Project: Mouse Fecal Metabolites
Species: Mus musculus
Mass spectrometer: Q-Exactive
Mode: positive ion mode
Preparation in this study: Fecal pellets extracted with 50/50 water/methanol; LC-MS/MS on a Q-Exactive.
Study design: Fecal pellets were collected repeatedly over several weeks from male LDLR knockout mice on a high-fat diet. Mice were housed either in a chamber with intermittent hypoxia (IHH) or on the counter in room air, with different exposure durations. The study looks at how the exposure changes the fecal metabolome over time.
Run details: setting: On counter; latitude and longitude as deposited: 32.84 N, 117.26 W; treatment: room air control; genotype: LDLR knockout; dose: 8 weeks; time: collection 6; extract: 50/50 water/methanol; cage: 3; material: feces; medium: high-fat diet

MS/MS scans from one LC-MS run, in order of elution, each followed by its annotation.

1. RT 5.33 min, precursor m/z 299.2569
55.0547	37	C4H7+
57.0703	40	C4H9+
67.0545	25	C5H7+
69.0701	98	C5H9+
71.0858	27	C5H11+
81.0700	66	C6H9+
83.0856	99	C6H11+
93.0699	24	C7H9+
95.0854	64	C7H11+
97.1011	100	C7H13+
105.0699	20	C8H9+
107.0855	26	C8H11+
109.1012	54	C8H13+
111.1168	49	C8H15+
119.0856	26	C9H11+
121.1012	34	C9H13+
123.1169	34	C9H15+
125.1325	15	C9H17+
133.1030	43
135.1169	26	C10H15+
145.1012	14	C11H13+
147.1169	43	C11H15+
149.1324	23	C11H17+
151.1118	16	C10H15O+
161.1323	31	C12H17+
163.1502	18
165.1273	16
173.1351	17
175.1482	23
179.1429	14
189.1640	14
245.2259	40	C18H29+ loss of 3 H2O
253.1949	14
255.2102	29
263.2364	32	C18H31O+ loss of 2 H2O
283.2461	18
Annotation: Ion formula C18H35O3+; adduct and structure open.

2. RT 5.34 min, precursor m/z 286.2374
57.0703	20	C4H9+
67.0545	5	C5H7+
69.0702	6	C5H9+
71.0857	18	C5H11+
76.0395	100	C2H6NO2+
77.0429	2
81.0699	9	C6H9+
83.0856	4	C6H11+
85.1012	10	C6H13+
95.0855	16	C7H11+
97.1012	4	C7H13+
105.0699	4
109.1012	9	C8H13+
111.1169	3	C8H15+
123.1169	5	C9H15+
137.1327	2	C10H17+
171.1169	3
211.2057	6
269.2266	2
Annotation: C16H31NO3, seen as [M+H]+. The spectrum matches Gly-C14:0, CCCCCCCCCCCCCC(=O)NCC(=O)O (MSI level 2). The spectrum does not place double bonds or branches. Belongs to Carboxylic acids and derivatives.

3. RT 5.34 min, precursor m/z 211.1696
55.0547	28	C4H7+
57.0703	12	C4H9+
67.0545	15	C5H7+
69.0701	40	C5H9+
71.0500	6	C4H7O+
71.0857	7	C5H11+
81.0700	38	C6H9+
83.0499	6	C5H7O+
83.0856	47	C6H11+
88.0756	8
91.0543	8	C7H7+
93.0699	16	C7H9+
95.0855	71	C7H11+
97.0649	14	C6H9O+
97.1012	45	C7H13+
105.0711	14	C8H9+
107.0855	14	C8H11+
109.1012	44	C8H13+
110.1058	6
111.0804	11	C7H11O+
111.1170	10	C8H15+
119.0856	31
121.1013	13	C9H13+ loss of C4H10O2
123.0806	8	C8H11O+ loss of C5H12O
133.1013	34	C10H13+ loss of C3H10O2
135.1170	20	C10H15+ loss of C3H8O2
137.0963	13	C9H13O+ loss of C4H10O
147.1169	20	C11H15+ loss of C2H8O2
149.1325	20	C11H17+ loss of C2H6O2
151.1483	28	C11H19+ loss of C2H4O2
153.1275	7
175.1482	100	C13H19+ loss of 2 H2O
176.1516	17
177.1647	6
193.1589	52	C13H21O+ loss of H2O
194.1621	10
Annotation: Level 3: related to the [M+H-H2O]+ ion of 12-Hydroxy lauric acid, O=C(O)CCCCCCCCCCCO, with +C (+12.0000 Da). 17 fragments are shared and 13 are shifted. That gives C13H23O2+. Treat the relationship as a lead only.

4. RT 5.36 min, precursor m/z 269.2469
55.0547	32	C4H7+
57.0703	100	C4H9+
67.0545	23	C5H7+
69.0701	89	C5H9+
71.0857	81	C5H11+
79.0543	13	C6H7+
81.0700	71	C6H9+
83.0856	87	C6H11+
85.1012	56	C6H13+
93.0698	33	C7H9+
95.0854	69	C7H11+
97.0647	34	C6H9O+
97.1011	76	C7H13+
107.0855	45	C8H11+
109.1012	44	C8H13+
111.0804	27	C7H11O+
111.1168	31	C8H15+
115.0754	11	C6H11O2+
121.1012	54	C9H13+
123.1168	25	C9H15+
125.0962	27	C8H13O+
129.0912	11	C7H13O2+
135.1169	63	C10H15+
137.1327	13	C10H17+
139.1119	26	C9H15O+
149.1325	52
153.1273	25	C10H17O+
163.1480	38
167.1429	14	C11H19O+
177.1637	24
181.1588	12	C12H21O+ loss of C5H12O
191.1795	10	C14H23+ loss of C3H10O2
195.1746	10	C13H23O+ loss of C4H10O
233.2261	57	C17H29+ loss of 2 H2O
234.2296	13
251.2364	28	C17H31O+ loss of H2O
Annotation: Ion formula C17H33O2+; adduct and structure open. Likely class: Fatty Acyls.
Structure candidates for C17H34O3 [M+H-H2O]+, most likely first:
- methyl 7-hydroxyhexadecanoate, CCCCCCCCCC(O)CCCCCC(=O)OC (0.07)
- methyl 10-hydroxyhexadecanoate, CCCCCCC(O)CCCCCCCCC(=O)OC (0.07)
- methyl 8-hydroxyhexadecanoate, CCCCCCCCC(O)CCCCCCC(=O)OC (0.06)
- methyl 6-hydroxyhexadecanoate, CCCCCCCCCCC(O)CCCCC(=O)OC (0.05)
- methyl 9-hydroxyhexadecanoate, CCCCCCCC(O)CCCCCCCC(=O)OC (0.03)
- something else (0.72)

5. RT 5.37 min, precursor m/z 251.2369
55.0547	33	C4H7+
57.0703	45	C4H9+
67.0545	39	C5H7+
69.0701	75	C5H9+
71.0500	9	C4H7O+
71.0857	21	C5H11+
79.0551	16	C6H7+
81.0700	85	C6H9+
83.0856	62	C6H11+
85.0648	9	C5H9O+
85.1021	19	C6H13+
93.0699	27	C7H9+
95.0854	100	C7H11+
97.0649	13	C6H9O+
97.1012	69	C7H13+
99.0815	8	C6H11O+
107.0855	34	C8H11+
109.1012	53	C8H13+
111.0804	11	C7H11O+
111.1170	28	C8H15+
113.0961	17	C7H13O+
119.0870	8
121.1012	59	C9H13+
123.1183	31
133.1015	10
135.1169	50	C10H15+
137.1325	20	C10H17+
149.1326	33	C11H17+
151.1501	14
163.1503	18
177.1665	14
217.1955	10
233.2262	63	C17H29+ loss of H2O
234.2334	14
236.1555	20
251.2364	99	precursor
Annotation: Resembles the [M+H-H2O]+ spectrum of FA 18:1 (m/z 265.2526); the precursor differs by -CH2. (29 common, 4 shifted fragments) That gives C17H31O+. May be an in-source fragment of 4.

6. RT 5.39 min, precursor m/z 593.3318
180.1019	63	C10H14NO2+
181.1053	10
273.1590	3
301.1537	100	C17H21N2O3+
302.1569	29
303.1624	5
304.1725	3
305.1845	3
Annotation: Ion formula C33H45N4O6+; adduct and structure open. Likely class: Tetrapyrroles and derivatives.

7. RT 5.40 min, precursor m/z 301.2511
67.0545	15	C5H7+
69.0701	11	C5H9+
71.0493	9	C4H7O+
81.0699	37	C6H9+
83.0855	14	C6H11+
91.0541	19	C7H7+
93.0698	21	C7H9+
95.0854	37	C7H11+
105.0698	26	C8H9+
107.0855	28	C8H11+
109.1012	29	C8H13+
117.0699	10	C9H9+
119.0856	22	C9H11+
121.1012	22	C9H13+
123.1168	16	C9H15+
131.0856	18	C10H11+
133.1012	23	C10H13+
135.1169	40	C10H15+
145.1012	19	C11H13+
147.1168	37	C11H15+
149.0960	33	C10H13O+
149.1324	23	C11H17+
159.1167	19	C12H15+
161.1323	27	C12H17+
163.1480	11	C12H19+
173.1324	25	C13H17+
175.1481	23	C13H19+
180.1017	13
187.1481	17	C14H19+
189.1638	24	C14H21+
201.1638	22	C15H21+
227.1790	9	C17H23+ loss of C4H10O
257.2256	13	C19H29+ loss of C2H4O
283.2411	100	C21H31+ loss of H2O
284.2446	29
301.2514	47	precursor
Annotation: Ion formula C21H33O+; adduct and structure open. Likely class: Steroids and steroid derivatives.

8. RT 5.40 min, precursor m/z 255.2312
55.0547	37	C4H7+
57.0703	91	C4H9+
67.0546	32	C5H7+
69.0701	85	C5H9+
71.0857	64	C5H11+
79.0552	12	C6H7+
81.0700	83	C6H9+
83.0856	100	C6H11+
85.0657	15	C5H9O+
85.1020	34	C6H13+
93.0709	35	C7H9+
95.0855	87	C7H11+
97.0647	25	C6H9O+
97.1012	61	C7H13+
107.0868	38	C8H11+
109.1012	61	C8H13+
111.0805	26	C7H11O+
111.1181	18	C8H15+
121.1027	59
123.1184	32
125.0964	26	C8H13O+
135.1169	66	C10H15+
137.1342	12
139.1121	24	C9H15O+
145.1032	13
147.1169	23
149.1325	57
153.1296	16
161.1322	26
163.1481	31
173.1327	20
175.1510	18
219.2106	52	C16H27+ loss of 2 H2O
220.2172	13
237.2215	25	C16H29O+ loss of H2O
255.2345	15	precursor
Annotation: Ion formula C16H31O2+; adduct and structure open. Likely class: Fatty Acyls.

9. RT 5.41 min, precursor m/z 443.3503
55.0545	3
57.0703	4	C4H9+
59.0495	5	C3H7O+
67.0545	4
69.0701	8	C5H9+
72.0810	6
81.0699	14	C6H9+
83.0855	6	C6H11+
93.0698	6	C7H9+
95.0855	16	C7H11+
97.1012	4
105.0697	3
107.0854	6	C8H11+
109.1011	14	C8H13+
118.0862	8
119.0855	3
120.0807	5
121.1012	6	C9H13+
123.1169	7	C9H15+
133.1013	4	C10H13+
135.1168	8	C10H15+
145.1011	3
147.1168	5	C11H15+
149.0961	100	C10H13O+
149.1322	3
150.0995	8
151.0752	4	C9H11O2+
159.1162	3
161.1322	3
165.0910	90	C10H13O2+
166.0962	5
171.0806	7	C12H11O+
177.0910	3
189.1275	3
197.0810	23
205.1222	4	C13H17O2+
Annotation: Ion formula C29H47O3+; adduct and structure open. Likely class: Prenol lipids.

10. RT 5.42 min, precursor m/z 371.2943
81.0699	36	C6H9+
93.0698	17	C7H9+
95.0854	36	C7H11+
105.0698	14	C8H9+
107.0854	30	C8H11+
109.1011	31	C8H13+
115.0753	15	C6H11O2+
119.0856	19	C9H11+
121.1012	29	C9H13+
133.1012	25	C10H13+
135.1168	38	C10H15+
145.1012	11	C11H13+
147.1168	28	C11H15+
149.0961	14	C10H13O+
149.1324	27	C11H17+
159.1166	18	C12H15+
161.1322	30	C12H17+
163.1480	13	C12H19+
175.1480	21	C13H19+
187.1480	12	C14H19+
189.1637	14	C14H21+
201.1638	16	C15H21+
203.1794	12	C15H23+
209.1568	12
211.1480	12	C16H19+
215.1792	27	C16H23+
229.1589	12	C16H21O+
229.1946	15	C17H25+
235.1687	18	C15H23O2+
243.2102	12	C18H27+
261.1841	19	C17H25O2+
275.1996	10	C18H27O2+ loss of C7H12
321.2567	15	C24H33+ loss of CH6O2
339.2678	16	C24H35O+ loss of CH4O
355.2626	20	C24H35O2+ loss of CH4
371.2945	100	precursor
Annotation: Ion formula C25H39O2+; adduct and structure open. Likely class: Steroids and steroid derivatives.

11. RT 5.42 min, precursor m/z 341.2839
67.0544	9	C5H7+
81.0699	23	C6H9+
83.0855	10	C6H11+
85.0648	31	C5H9O+
93.0699	10	C7H9+
95.0854	22	C7H11+
105.0698	8	C8H9+
107.0855	14	C8H11+
109.1012	22	C8H13+
119.0856	9	C9H11+
121.1012	14	C9H13+
123.1168	9	C9H15+
131.0858	9	C10H11+
133.1029	12
135.1169	22	C10H15+
145.1032	11
147.1168	14	C11H15+
149.1324	12	C11H17+
159.1168	14	C12H15+
161.1324	14	C12H17+
163.1481	7	C12H19+
173.1325	9	C13H17+
175.1480	8	C13H19+
187.1481	16	C14H19+
189.1638	8	C14H21+
199.1485	8	C15H19+
201.1670	9
213.1639	26	C16H21+
215.1793	9	C16H23+
227.1791	15	C17H23+
229.1949	10	C17H25+
241.1948	10	C18H25+
277.2156	7
323.2726	100	C24H35+ loss of H2O
324.2761	32
341.2831	71	precursor
Annotation: Ion formula C24H37O+; adduct and structure open. Likely class: Steroids and steroid derivatives.

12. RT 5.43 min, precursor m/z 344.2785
55.0547	6	C4H7+
57.0703	7	C4H9+
67.0545	11	C5H7+
69.0701	13	C5H9+
71.0858	6	C5H11+
76.0395	100	C2H6NO2+
79.0543	8	C6H7+
81.0700	20	C6H9+
83.0856	13	C6H11+
91.0542	8	C7H7+
93.0698	12	C7H9+
95.0855	18	C7H11+
97.0648	5	C6H9O+
97.1012	10	C7H13+
105.0698	6	C8H9+
106.0500	4	C3H8NO3+
107.0855	11	C8H11+
109.1012	11	C8H13+
111.1168	5	C8H15+
117.0699	5	C9H9+
119.0856	8	C9H11+
121.1012	18	C9H13+
123.1170	4	C9H15+
131.0856	9	C10H11+
133.1012	8	C10H13+
135.1169	12	C10H15+
145.1011	6	C11H13+
149.0961	9	C10H13O+
149.1326	6	C11H17+
171.1168	4	C13H15+
215.1791	5	C16H23+
233.2263	6	C17H29+
251.2363	4	C17H31O+ loss of C2H7NO3
326.2682	20	C19H36NO3+ loss of H2O
327.2362	4
327.2771	5
Annotation: Ion formula C19H38NO4+; adduct and structure open. Likely class: Carboxylic acids and derivatives.

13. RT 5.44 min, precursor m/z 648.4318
57.0703	11	C4H9+
59.0495	4
71.0858	24	C5H11+
85.1012	15	C6H13+
87.0441	49	C4H7O2+
88.0483	2
89.0597	19	C4H9O2+
93.0709	2	C7H9+
95.0866	2
103.0390	100	C4H7O3+
103.0765	2
104.0424	4
121.0648	12	C8H9O+
121.0875	2
131.0705	15	C6H11O3+
133.0878	13
135.0824	4
147.0673	9
147.0824	6
149.0965	3	C10H13O+
163.0985	3
165.0908	8	C10H13O2+
175.0966	10	C8H15O4+
180.1042	2
191.0938	3
191.1093	2
207.1257	3
209.1206	4
219.1263	3
235.1210	4
247.2052	14	C17H27O+
291.2309	16	C19H31O2+
292.2347	3
301.1537	4
335.2638	2
447.3454	5
Annotation: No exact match. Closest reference: Nonoxynol-9, CCCCCCCCCc1ccc(OCCOCCOCCOCCOCCOCCOCCOCCOCCO)cc1 ([M+NH4]+ 634.4525), shifted by +13.9793 (+O -H2). 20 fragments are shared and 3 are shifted. Ion C33H62NO11+, neutral C33H58O11. The scaffold is a hypothesis.

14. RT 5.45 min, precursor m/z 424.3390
57.0702	13	C4H9+
60.0812	14
69.0701	16	C5H9+
71.0864	14	C5H11+
75.0442	11	C3H7O2+
81.0700	32	C6H9+
83.0856	14	C6H11+
85.0284	88	C4H5O2+
85.1013	11	C6H13+
89.0596	19
93.0708	10	C7H9+
95.0854	30	C7H11+
107.0867	18	C8H11+
109.1012	22	C8H13+
119.0871	12
121.1012	20	C9H13+
123.1183	11
133.0861	15
133.1029	12
135.1169	22	C10H15+
147.1170	15	C11H15+
149.0961	54	C10H13O+
149.1344	16
161.1347	18
165.0909	50	C10H13O2+
175.1481	12	C13H19+
189.1639	9	C14H21+
215.1828	12
229.1984	9
235.1693	9	C15H23O2+
321.2573	10	C24H33+
339.2684	14	C24H35O+ loss of CH11NO3
355.2624	26
371.2942	100	C25H39O2+ loss of 2 H2O + NH3
372.2975	29
373.2805	22
Annotation: Likely formula C25H42O4 ([M+NH4]+, ion C25H46NO4+). Likely class: Steroids and steroid derivatives.

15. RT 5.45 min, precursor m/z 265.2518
55.0547	26	C4H7+
57.0703	25	C4H9+
67.0545	31	C5H7+
69.0701	70	C5H9+
71.0493	5	C4H7O+
71.0857	15	C5H11+
79.0543	9	C6H7+
81.0700	57	C6H9+
83.0856	62	C6H11+
85.0648	7	C5H9O+
85.1012	9	C6H13+
93.0698	20	C7H9+
95.0854	66	C7H11+
96.0888	6
97.0648	10	C6H9O+
97.1011	54	C7H13+
99.0804	6	C6H11O+
107.0855	21	C8H11+
109.1012	43	C8H13+
111.0805	7	C7H11O+
111.1168	24	C8H15+
121.1012	44	C9H13+
123.1168	19	C9H15+
125.1325	5	C9H17+
135.1169	45	C10H15+
136.1203	5
137.1326	10	C10H17+
149.1324	29	C11H17+
151.1480	9	C11H19+
163.1479	18	C12H19+
165.1638	8	C12H21+
177.1637	11	C13H21+ loss of C5H12O
191.1795	8	C14H23+ loss of C4H10O
247.2415	55	C18H31+ loss of H2O
248.2451	13
265.2520	100	precursor
Annotation: Ion formula C18H33O+; adduct and structure open. Likely class: Fatty Acyls.

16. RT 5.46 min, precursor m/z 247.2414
55.0547	6	C4H7+
57.0703	7	C4H9+
67.0545	22	C5H7+
69.0701	14	C5H9+
71.0857	4	C5H11+
79.0543	15	C6H7+
81.0699	40	C6H9+
82.0733	3
83.0856	12	C6H11+
93.0698	31	C7H9+
94.0731	3
95.0854	46	C7H11+
96.0887	4
97.1011	8	C7H13+
107.0855	34	C8H11+
108.0888	3
109.1012	28	C8H13+
111.1168	3	C8H15+
121.1012	56	C9H13+
122.1045	6
123.1168	14	C9H15+
124.0870	21
135.1169	54	C10H15+
136.1203	7
137.1326	8	C10H17+
149.1324	41	C11H17+ loss of C7H14
150.1357	6
151.1481	7	C11H19+ loss of C7H12
163.1479	29	C12H19+ loss of C6H12
164.1514	4
165.1638	7	C12H21+ loss of C6H10
177.1637	18	C13H21+ loss of C5H10
178.1671	3
191.1794	12	C14H23+ loss of C4H8
205.1952	4	C15H25+ loss of C3H6
247.2415	100	precursor
Annotation: Ion formula C18H31+; adduct and structure open.

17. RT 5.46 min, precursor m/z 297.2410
55.0183	13	C3H3O+
55.0547	16	C4H7+
57.0703	40	C4H9+
67.0545	50	C5H7+
69.0701	56	C5H9+
71.0857	37	C5H11+
79.0543	16	C6H7+
81.0700	90	C6H9+
83.0856	42	C6H11+
93.0698	35	C7H9+
95.0854	86	C7H11+
97.0648	10	C6H9O+
97.1011	25	C7H13+
107.0855	32	C8H11+
109.1012	52	C8H13+
121.1012	59	C9H13+
123.1168	30	C9H15+
133.1012	12	C10H13+
135.1169	41	C10H15+
137.1327	14	C10H17+
139.1118	14	C9H15O+
141.1275	31	C9H17O+
145.1013	11	C11H13+
147.1168	11	C11H15+
149.1324	17	C11H17+
153.1273	38	C10H17O+
169.1222	14	C10H17O2+
169.1585	16	C11H21O+
183.1381	100	C11H19O2+
184.1443	15
233.2262	23	C17H29+ loss of CH2O2 + H2O
243.2105	13	C18H27+ loss of 3 H2O
251.2365	24	C17H31O+ loss of CH2O2
261.2206	24	C18H29O+ loss of 2 H2O
279.2308	66	C18H31O2+ loss of H2O
280.2346	15
Annotation: Ion formula C18H33O3+; adduct and structure open.

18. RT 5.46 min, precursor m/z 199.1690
55.0547	51	C4H7+
57.0703	38	C4H9+
67.0545	14	C5H7+
69.0701	85	C5H9+
70.0734	5
71.0494	7	C4H7O+
71.0858	21	C5H11+
74.0966	18
79.0543	8	C6H7+
81.0700	42	C6H9+
83.0492	5	C5H7O+
83.0856	100	C6H11+
84.0889	7
85.0648	8	C5H9O+
85.1012	11	C6H13+
93.0698	24	C7H9+
95.0854	31	C7H11+
97.0648	25	C6H9O+
97.1011	70	C7H13+
98.1044	6
99.0803	5	C6H11O+
107.0855	54	C8H11+ loss of C4H12O2
108.0890	5
109.1012	14	C8H13+ loss of C4H10O2
111.0804	19	C7H11O+ loss of C5H12O
111.1167	7	C8H15+ loss of C4H8O2
115.0755	6	C6H11O2+ loss of C6H12
121.1012	34	C9H13+ loss of C3H10O2
123.1169	10	C9H15+ loss of C3H8O2
125.0962	19	C8H13O+ loss of C4H10O
135.1169	14	C10H15+ loss of C2H8O2
139.1120	10	C9H15O+ loss of C3H8O
163.1480	82	C12H19+ loss of 2 H2O
164.1514	14
181.1586	25	C12H21O+ loss of H2O
182.1623	5
Annotation: Ion formula C12H23O2+; adduct and structure open.
Structure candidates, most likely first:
- 5-Dodecanolide, CCCCCCCC1CCCC(=O)O1 as [M+H]+ (0.30)
- 3-hydroxylauric acid, CCCCCCCCCC(O)CC(=O)O as [M+H-H2O]+ (0.03)
- something else (0.67)
